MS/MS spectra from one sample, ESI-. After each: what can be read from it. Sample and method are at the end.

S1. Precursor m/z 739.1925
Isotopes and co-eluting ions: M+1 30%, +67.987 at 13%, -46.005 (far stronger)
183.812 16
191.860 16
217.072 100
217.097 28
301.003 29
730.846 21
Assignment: Ion formula C27H38F3O20-; adduct and structure open. This ion alone may not settle the call. Confidence 0.93. RT 4.9 min. Collision energy 40.
Assigned peaks: 217.072 C6H14FO7-

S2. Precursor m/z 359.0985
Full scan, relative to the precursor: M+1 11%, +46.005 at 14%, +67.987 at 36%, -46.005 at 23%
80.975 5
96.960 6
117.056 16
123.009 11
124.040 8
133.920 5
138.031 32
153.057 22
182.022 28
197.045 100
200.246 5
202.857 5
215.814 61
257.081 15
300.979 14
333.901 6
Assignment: Ion formula C15H19O10-; adduct and structure open. Confidence 0.97. RT 4.9 min. Collision energy 40.
Assigned peaks: 197.045 C9H9O5- | 182.022 C8H6O5-• | 138.031 C7H6O3-• | 117.056 C5H9O3-

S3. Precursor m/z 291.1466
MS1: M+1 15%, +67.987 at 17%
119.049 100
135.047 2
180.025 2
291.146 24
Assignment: No confident match or formula. RT 5.0 min. Collision energy 40.

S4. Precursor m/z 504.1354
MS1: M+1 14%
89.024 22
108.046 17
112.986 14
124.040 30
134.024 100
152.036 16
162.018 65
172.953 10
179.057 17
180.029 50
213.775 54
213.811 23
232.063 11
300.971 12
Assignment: C20H26NO14-; most likely C20H27NO14 as [M-H]-. No structure assigned. Confidence 0.93. RT 5.0 min. Collision energy 40.
Possible structures for C20H27NO14 [M-H]- (probability): DIBOA + O-Hex-Hex, O=C1C(OC2OC(CO)C(OC3OC(CO)C(O)C(O)C3O)C(O)C2O)Oc2ccccc2N1O 0.17 | none of these 0.83
Assigned peaks: 180.029 C8H6NO4- | 179.057 C9H9NO3-• | 134.024 C7H4NO2- | 124.040 C6H6NO2- | 108.046 C6H6NO- | 89.024 C3H5O3-

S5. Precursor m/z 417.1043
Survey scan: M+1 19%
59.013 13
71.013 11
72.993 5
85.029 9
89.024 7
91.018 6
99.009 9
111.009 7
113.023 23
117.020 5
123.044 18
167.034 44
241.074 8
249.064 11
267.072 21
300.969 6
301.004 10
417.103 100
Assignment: Ion formula C17H21O12-; adduct and structure open. Confidence 1.00. RT 5.0 min. Collision energy 40.
Assigned peaks: 417.103 C17H21O12- (precursor) | 167.034 C8H7O4- | 123.044 C7H7O2- | 117.020 C4H5O4- | 113.023 C5H5O3- | 111.009 C5H3O3- | 99.009 C4H3O3- | 89.024 C3H5O3- | 85.029 C4H5O2- | 72.993 C2HO3- | 71.013 C3H3O2- | 59.013 C2H3O2-

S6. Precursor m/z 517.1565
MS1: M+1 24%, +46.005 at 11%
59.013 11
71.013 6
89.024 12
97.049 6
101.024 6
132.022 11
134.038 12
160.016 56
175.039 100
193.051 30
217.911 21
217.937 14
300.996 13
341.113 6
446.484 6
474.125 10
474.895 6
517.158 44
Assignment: C22H30O14, seen as [M-H]-. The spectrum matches Sibiricose A5, C(O)C1OC(CO)(OC2OC(CO)C(O)C(O)C2O)C(OC(=O)C=Cc2ccc(O)c(OC)c2)C1O (MSI level 2). Isomers are not excluded. (Phenylpropanoids and polyketides > Cinnamic acids and derivatives). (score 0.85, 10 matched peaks). RT 5.0 min. Collision energy 40.
Assigned peaks: 517.158 C22H29O14- (precursor) | 175.039 C10H7O3- | 101.024 C4H5O3- | 89.024 C3H5O3- | 71.013 C3H3O2- | 59.013 C2H3O2-

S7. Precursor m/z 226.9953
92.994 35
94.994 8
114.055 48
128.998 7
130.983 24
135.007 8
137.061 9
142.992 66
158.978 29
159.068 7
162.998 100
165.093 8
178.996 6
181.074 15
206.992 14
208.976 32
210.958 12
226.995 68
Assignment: Ion formula C5H2F7O2-; adduct and structure open. Confidence 0.97. RT 5.1 min. Collision energy 40.
Assigned peaks: 226.995 C5H2F7O2- (precursor) | 162.998 C4HF6- (loss of CHFO2) | 142.992 C4F5- (loss of CH2F2O2) | 92.994 C3F3-

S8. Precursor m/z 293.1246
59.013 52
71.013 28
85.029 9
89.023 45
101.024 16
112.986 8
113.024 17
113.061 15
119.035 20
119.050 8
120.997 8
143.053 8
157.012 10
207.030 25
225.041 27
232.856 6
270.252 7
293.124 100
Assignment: Ion formula C12H21O8-; adduct and structure open. Confidence 1.00. RT 5.1 min. Collision energy 40.
Assigned peaks: 293.124 C12H21O8- (precursor) | 119.050 C8H7O- | 119.035 C4H7O4- | 113.061 C6H9O2- | 113.024 C5H5O3- | 101.024 C4H5O3- | 89.023 C3H5O3- | 85.029 C4H5O2- | 71.013 C3H3O2- | 59.013 C2H3O2-

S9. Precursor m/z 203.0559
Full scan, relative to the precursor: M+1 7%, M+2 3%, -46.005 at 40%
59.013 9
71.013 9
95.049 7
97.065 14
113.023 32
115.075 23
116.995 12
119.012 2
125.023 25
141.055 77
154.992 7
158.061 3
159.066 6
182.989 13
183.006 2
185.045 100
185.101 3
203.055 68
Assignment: Ion formula C8H11O6-; adduct and structure open. Confidence 1.00. RT 5.1 min. Collision energy 40.
Assigned peaks: 203.055 C8H11O6- (precursor) | 185.045 C8H9O5- (loss of H2O) | 159.066 C7H11O4- (loss of CO2) | 141.055 C7H9O3- (loss of CH2O3) | 125.023 C6H5O3- (loss of C2H6O3) | 115.075 C6H11O2- (loss of C2O4) | 113.023 C5H5O3- (loss of C3H6O3) | 97.065 C6H9O- | 95.049 C6H7O- | 71.013 C3H3O2- | 59.013 C2H3O2-

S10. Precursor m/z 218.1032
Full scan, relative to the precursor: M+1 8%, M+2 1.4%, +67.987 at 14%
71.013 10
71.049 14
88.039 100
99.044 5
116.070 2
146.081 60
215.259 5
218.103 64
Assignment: Neutral formula C9H17NO5 ([M-H]-); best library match pantothenic acid, SMILES CC(C)(CO)C(O)C(=O)NCCC(=O)O. Compound class: Organic oxygen compounds > Organooxygen compounds. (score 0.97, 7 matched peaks). RT 5.2 min. Collision energy 40.
Assigned peaks: 218.103 C9H16NO5- (precursor) | 146.081 C6H12NO3- from *NC(=O)C(O)C(C)(C)CO | 116.070 C5H10NO2- | 99.044 C5H7O2- | 88.039 C3H6NO2- | 71.049 C4H7O- from *C(C)(C)CO | 71.013 C3H3O2-

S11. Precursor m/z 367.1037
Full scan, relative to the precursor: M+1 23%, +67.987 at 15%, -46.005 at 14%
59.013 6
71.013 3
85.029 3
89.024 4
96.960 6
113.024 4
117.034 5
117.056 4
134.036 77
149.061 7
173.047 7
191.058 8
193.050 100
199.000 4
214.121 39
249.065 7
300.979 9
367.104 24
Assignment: Ion formula C17H19O9-; adduct and structure open. Class: Organooxygen compounds. Confidence 1.00. RT 5.2 min. Collision energy 40.
Assigned peaks: 367.104 C17H19O9- (precursor) | 193.050 C10H9O4- | 134.036 C8H6O2-• | 117.034 C8H5O- | 113.024 C5H5O3- | 59.013 C2H3O2-

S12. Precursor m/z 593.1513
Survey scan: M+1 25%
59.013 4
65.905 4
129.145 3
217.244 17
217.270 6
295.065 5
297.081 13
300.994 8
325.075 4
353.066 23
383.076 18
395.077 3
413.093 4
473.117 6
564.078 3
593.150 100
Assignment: Vicenin 2, O=c1cc(-c2ccc(O)cc2)oc2c(C3OC(CO)C(O)C(O)C3O)c(O)c(C3OC(CO)C(O)C(O)C3O)c(O)c12 or a close isomer (C27H30O15, [M-H]-). Class: Flavonoids. Confidence 0.95. RT 5.2 min. Collision energy 40.
Possible structures for C27H30O15 [M-H]- (probability): Vicenin 2, O=c1cc(-c2ccc(O)cc2)oc2c(C3OC(CO)C(O)C(O)C3O)c(O)c(C3OC(CO)C(O)C(O)C3O)c(O)c12 0.44 | COc1ccc(-c2cc(=O)c3c(O)c(C4OC(CO)C(O)C(O)C4O)c(O)c(C4OCC(O)C(O)C4O)c3o2)cc1O 0.04 | O=c1c(C2OC(CO)C(O)C(O)C2O)c(-c2ccc(O)cc2)oc2c(C3OC(CO)C(O)C(O)C3O)c(O)cc(O)c12 0.03 | O=c1c(-c2ccc(O)cc2)coc2c(C3OC(CO)C(O)C(O)C3O)c(O)c(C3OC(CO)C(O)C(O)C3O)c(O)c12 0.03 | none of these 0.46
Assigned peaks: 593.150 C27H29O15- (precursor) | 383.076 C20H15O8- | 353.066 C19H13O7- | 325.075 C11H17O11- | 297.081 C10H17O10- | 295.065 C10H15O10- | 59.013 C2H3O2-

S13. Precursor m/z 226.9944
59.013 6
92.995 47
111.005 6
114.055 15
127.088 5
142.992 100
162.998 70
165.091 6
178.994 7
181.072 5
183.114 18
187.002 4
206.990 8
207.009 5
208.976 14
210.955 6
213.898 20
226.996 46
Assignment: Ion formula C5H2F7O2-; adduct and structure open. Confidence 0.97. RT 5.2 min. Collision energy 40.
Assigned peaks: 226.996 C5H2F7O2- (precursor) | 162.998 C4HF6- (loss of CHFO2) | 142.992 C4F5- (loss of CH2F2O2) | 92.995 C3F3-

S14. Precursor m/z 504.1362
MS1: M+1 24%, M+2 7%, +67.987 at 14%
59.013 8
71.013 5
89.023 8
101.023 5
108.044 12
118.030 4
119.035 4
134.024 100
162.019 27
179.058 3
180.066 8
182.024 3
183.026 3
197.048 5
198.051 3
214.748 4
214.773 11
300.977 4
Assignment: DIBOA + O-Hex-Hex, O=C1C(OC2OC(CO)C(OC3OC(CO)C(O)C(O)C3O)C(O)C2O)Oc2ccccc2N1O or a close isomer (C20H27NO14, [M-H]-). Class: Benzoxazines. Confidence 0.95. RT 5.3 min. Collision energy 40.
Possible structures for C20H27NO14 [M-H]- (probability): DIBOA + O-Hex-Hex, O=C1C(OC2OC(CO)C(OC3OC(CO)C(O)C(O)C3O)C(O)C2O)Oc2ccccc2N1O 0.13 | O=C1C(OC2OC(CO)C(O)C(OC3OC(CO)C(O)C(O)C3O)C2O)Oc2ccccc2N1O (in silico) 0.06 | none of these 0.81
Assigned peaks: 180.066 C9H10NO3- | 134.024 C7H4NO2- | 118.030 C7H4NO- | 108.044 C6H6NO- | 101.023 C4H5O3- | 89.023 C3H5O3- | 71.013 C3H3O2- | 59.013 C2H3O2-

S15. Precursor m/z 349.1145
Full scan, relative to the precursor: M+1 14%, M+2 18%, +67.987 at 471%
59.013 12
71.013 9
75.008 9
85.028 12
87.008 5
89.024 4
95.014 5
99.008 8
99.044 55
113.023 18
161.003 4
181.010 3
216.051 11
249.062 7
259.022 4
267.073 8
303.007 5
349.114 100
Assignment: C14H21O10-; most likely C14H22O10 as [M-H]-. No structure assigned. Confidence 0.97. RT 5.3 min. Collision energy 40.
Assigned peaks: 349.114 C14H21O10- (precursor) | 113.023 C5H5O3- | 99.044 C5H7O2- | 99.008 C4H3O3- | 95.014 C5H3O2- | 89.024 C3H5O3- | 87.008 C3H3O3- | 85.028 C4H5O2- | 75.008 C2H3O3- | 71.013 C3H3O2- | 59.013 C2H3O2-

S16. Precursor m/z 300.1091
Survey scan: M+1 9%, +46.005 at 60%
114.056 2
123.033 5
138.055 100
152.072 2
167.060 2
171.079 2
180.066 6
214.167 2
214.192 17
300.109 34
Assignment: C13H18NO7-; most likely C13H19NO7 as [M-H]-. No structure assigned. Confidence 0.97. RT 5.3 min. Collision energy 40.
Possible structures for C13H19NO7 [M-H]- (probability): CCC1=C(C)C(=O)N(C2OC(CO)C(O)C(O)C2O)C1=O 0.33 | none of these 0.67
Assigned peaks: 300.109 C13H18NO7- (precursor) | 180.066 C9H10NO3- | 138.055 C7H8NO2-

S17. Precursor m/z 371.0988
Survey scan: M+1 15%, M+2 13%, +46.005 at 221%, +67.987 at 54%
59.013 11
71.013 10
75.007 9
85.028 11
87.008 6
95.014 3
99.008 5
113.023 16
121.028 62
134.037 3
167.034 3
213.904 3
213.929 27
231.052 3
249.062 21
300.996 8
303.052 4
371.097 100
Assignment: Ion formula C16H19O10-; adduct and structure open. This ion alone may not settle the call. Confidence 0.97. RT 5.4 min. Collision energy 40.
Assigned peaks: 371.097 C16H19O10- (precursor) | 167.034 C8H7O4- | 121.028 C7H5O2- | 113.023 C5H5O3- | 99.008 C4H3O3- | 95.014 C5H3O2- | 87.008 C3H3O3- | 85.028 C4H5O2- | 75.007 C2H3O3- | 71.013 C3H3O2- | 59.013 C2H3O2-

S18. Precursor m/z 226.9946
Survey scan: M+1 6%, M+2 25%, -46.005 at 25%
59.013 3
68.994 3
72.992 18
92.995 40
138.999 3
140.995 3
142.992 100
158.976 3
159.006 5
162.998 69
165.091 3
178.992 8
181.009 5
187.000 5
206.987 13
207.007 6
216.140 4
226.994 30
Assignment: Ion formula C5H2F7O2-; adduct and structure open. Confidence 0.97. RT 5.4 min. Collision energy 40.
Assigned peaks: 226.994 C5H2F7O2- (precursor) | 206.987 C5HF6O2- (loss of HF) | 178.992 C4HF6O- (loss of CHFO) | 162.998 C4HF6- (loss of CHFO2) | 142.992 C4F5- (loss of CH2F2O2) | 92.995 C3F3-

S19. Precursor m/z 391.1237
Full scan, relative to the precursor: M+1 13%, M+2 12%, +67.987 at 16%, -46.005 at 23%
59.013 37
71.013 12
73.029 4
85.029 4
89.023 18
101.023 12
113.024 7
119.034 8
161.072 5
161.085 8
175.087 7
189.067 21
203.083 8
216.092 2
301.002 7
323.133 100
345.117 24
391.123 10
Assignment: Ion formula C14H24NaO11-; adduct and structure open. This ion alone may not settle the call. Confidence 0.93. RT 5.5 min. Collision energy 40.
Assigned peaks: 391.123 C14H24NaO11- (precursor) | 323.133 C13H23O9- (loss of CHNaO2) | 119.034 C4H7O4- | 113.024 C5H5O3- | 101.023 C4H5O3- | 89.023 C3H5O3- | 85.029 C4H5O2- | 71.013 C3H3O2- | 59.013 C2H3O2-

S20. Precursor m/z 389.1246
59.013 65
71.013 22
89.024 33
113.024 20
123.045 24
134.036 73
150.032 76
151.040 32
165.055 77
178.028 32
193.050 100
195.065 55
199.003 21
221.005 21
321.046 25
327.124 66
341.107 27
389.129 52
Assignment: Ion formula C20H21O8-; adduct and structure open. Confidence 0.99. RT 5.5 min. Collision energy 40.
Assigned peaks: 195.065 C10H11O4- | 193.050 C10H9O4- | 165.055 C9H9O3- | 150.032 C8H6O3-• | 134.036 C8H6O2-• | 123.045 C7H7O2- | 113.024 C5H5O3- | 89.024 C3H5O3- | 71.013 C3H3O2- | 59.013 C2H3O2-

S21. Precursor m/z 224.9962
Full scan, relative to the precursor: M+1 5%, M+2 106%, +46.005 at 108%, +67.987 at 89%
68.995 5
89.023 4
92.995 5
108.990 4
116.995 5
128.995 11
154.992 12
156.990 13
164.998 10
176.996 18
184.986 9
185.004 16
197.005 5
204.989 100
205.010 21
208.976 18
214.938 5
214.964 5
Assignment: No confident match or formula. RT 6.1 min. Collision energy 40.

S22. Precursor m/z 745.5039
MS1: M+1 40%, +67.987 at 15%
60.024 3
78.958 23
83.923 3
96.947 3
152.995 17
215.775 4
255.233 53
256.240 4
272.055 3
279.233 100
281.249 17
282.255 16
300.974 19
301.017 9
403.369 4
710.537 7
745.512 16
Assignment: phosphatidylglycerol (or its isomer BMP); PG 16:0_18:2; C40H75O10P; [M-H]-. RT 7.2 min. Collision energy 40.
Assigned peaks: 152.995 C3H6O5P- | 78.958 O3P-

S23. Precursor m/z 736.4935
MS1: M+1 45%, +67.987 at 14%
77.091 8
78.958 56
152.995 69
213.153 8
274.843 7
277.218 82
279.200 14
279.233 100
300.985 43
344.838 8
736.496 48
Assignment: C41H71NO8P-; most likely C41H72NO8P as [M-H]-. No structure assigned. Class: Glycerophospholipids. Confidence 0.96. RT 7.3 min. Collision energy 40.
Possible structures for C41H72NO8P [M-H]- (probability): CCC=CCC=CCC=CCCCCCCCC(=O)OCC(O)COP(=O)(O)OCCNC(=O)CCCCCCCC=CCC=CCCCCC 0.29 | none of these 0.71
Assigned peaks: 736.496 C41H71NO8P- (precursor) | 152.995 C3H6O5P- | 78.958 O3P-

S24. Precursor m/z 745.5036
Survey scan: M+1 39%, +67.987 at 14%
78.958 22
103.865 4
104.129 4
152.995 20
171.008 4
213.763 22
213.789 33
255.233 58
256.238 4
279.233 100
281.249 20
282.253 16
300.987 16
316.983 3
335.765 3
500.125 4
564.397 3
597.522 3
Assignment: Fragments are those of a phosphatidylglycerol (or its isomer BMP). Mass fits PG 16:0_18:2, C40H75O10P, as [M-H]-. Chain lengths come from the fragments; sn-positions and double-bond positions are open. RT 7.3 min. Collision energy 40.
Assigned peaks: 152.995 C3H6O5P- | 78.958 O3P-

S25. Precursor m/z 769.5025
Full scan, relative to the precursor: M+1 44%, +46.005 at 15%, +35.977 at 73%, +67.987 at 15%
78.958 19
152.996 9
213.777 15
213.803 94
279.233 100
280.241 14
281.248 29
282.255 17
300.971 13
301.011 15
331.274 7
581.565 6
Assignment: Level 3: PG 18:2_18:2 | C42H75O10P | [M-H]-. RT 7.6 min. Collision energy 40.
Assigned peaks: 281.248 C18H33O2- | 78.958 O3P-

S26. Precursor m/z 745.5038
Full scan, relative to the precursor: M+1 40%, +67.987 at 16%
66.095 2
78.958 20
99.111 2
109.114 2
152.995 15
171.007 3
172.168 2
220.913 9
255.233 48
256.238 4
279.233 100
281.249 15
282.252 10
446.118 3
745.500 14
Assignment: phosphatidylglycerol (or its isomer BMP); PG 16:0_18:2; C40H75O10P; [M-H]-. Double-bond positions are not determined. RT 7.7 min. Collision energy 40.
Assigned peaks: 745.500 C40H74O10P- (precursor) | 152.995 C3H6O5P- | 78.958 O3P-

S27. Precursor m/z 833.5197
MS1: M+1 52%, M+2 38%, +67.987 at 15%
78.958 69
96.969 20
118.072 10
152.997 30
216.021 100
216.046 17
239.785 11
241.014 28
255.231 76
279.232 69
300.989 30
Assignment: C43H78O13P-; most likely C43H79O13P as [M-H]-. No structure assigned. Class: Glycerophospholipids. Confidence 0.92. RT 7.8 min. Collision energy 40.
Assigned peaks: 279.232 C18H31O2- | 255.231 C16H31O2- | 96.969 H2O4P- | 78.958 O3P-

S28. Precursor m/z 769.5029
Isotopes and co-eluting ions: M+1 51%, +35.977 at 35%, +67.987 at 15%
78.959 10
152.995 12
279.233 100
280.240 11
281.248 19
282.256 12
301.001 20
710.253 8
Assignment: Fragments are those of a phosphatidylglycerol (or its isomer BMP). Mass fits PG 18:2_18:2, C42H75O10P, as [M-H]-. RT 8.0 min. Collision energy 40.
Assigned peaks: 152.995 C3H6O5P- | 78.959 O3P-

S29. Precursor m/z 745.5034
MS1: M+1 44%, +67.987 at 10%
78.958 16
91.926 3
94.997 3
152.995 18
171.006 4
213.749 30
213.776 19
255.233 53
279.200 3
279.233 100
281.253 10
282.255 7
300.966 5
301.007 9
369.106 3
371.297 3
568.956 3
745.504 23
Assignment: [M-H]- of PG 16:0_18:2, C40H75O10P (rule-based lipid annotation). RT 8.1 min. Collision energy 40.
Assigned peaks: 745.504 C40H74O10P- (precursor) | 152.995 C3H6O5P- | 78.958 O3P-

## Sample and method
Sample origin: Triticum aestivum
Instrument: Thermo Q Exactive HF-X Orbitrap
Strain: Zhengmai 7698
Material: grain
Extract: 80% methanol
Method: negative polarity, C18
Sample: cultivar: ZM7698; chromatography: Reversed phase; Thermo Hypersil GOLD C18 (100 x 2.1mm, 1.9um)
Title: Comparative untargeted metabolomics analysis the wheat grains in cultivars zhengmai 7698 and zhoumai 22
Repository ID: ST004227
